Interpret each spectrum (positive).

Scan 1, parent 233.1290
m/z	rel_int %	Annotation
233.1290	100	precursor
91.0544	21	C7H7+
130.0657	14	C9H8N+
141.0666	9	C6H9N2O2+ (loss of C7H8)
144.0660	5
83.0605	5	C4H7N2+
97.0761	4	C5H9N2+
69.0704	4	C5H9+
191.1471	3
123.1163	3	C9H15+
Call: Likely formula C13H16N2O2 ([M+H]+, ion C13H17N2O2+). Retention time: 8.5 min.

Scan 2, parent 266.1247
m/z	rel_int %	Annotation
150.0780	100	C6H8N5+
59.0494	18	C3H7O+
157.0500	16
117.0551	8	C5H9O3+
60.0528	6
194.0500	6
163.1236	5	C10H15N2+
224.1415	5
248.1301	5
238.1267	4
Call: Likely formula C11H15N5O3 ([M+H]+, ion C11H16N5O3+). Likely class: Purine nucleosides. Retention time: 8.9 min.
Possible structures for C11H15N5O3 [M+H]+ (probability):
  N6-Methyl-deoxyadenosine, CNc1ncnc2c1ncn2C1CC(O)C(CO)O1 0.25
  C=C1NC(N)=Nc2c1ncn2C1CC(O)C(CO)O1 0.03
  other 0.72

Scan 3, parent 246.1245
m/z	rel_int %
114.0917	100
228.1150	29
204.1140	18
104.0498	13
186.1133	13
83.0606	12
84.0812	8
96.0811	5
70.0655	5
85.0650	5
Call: Unknown. Retention time: 9.0 min.

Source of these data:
MS platform: Q Exactive
Preparation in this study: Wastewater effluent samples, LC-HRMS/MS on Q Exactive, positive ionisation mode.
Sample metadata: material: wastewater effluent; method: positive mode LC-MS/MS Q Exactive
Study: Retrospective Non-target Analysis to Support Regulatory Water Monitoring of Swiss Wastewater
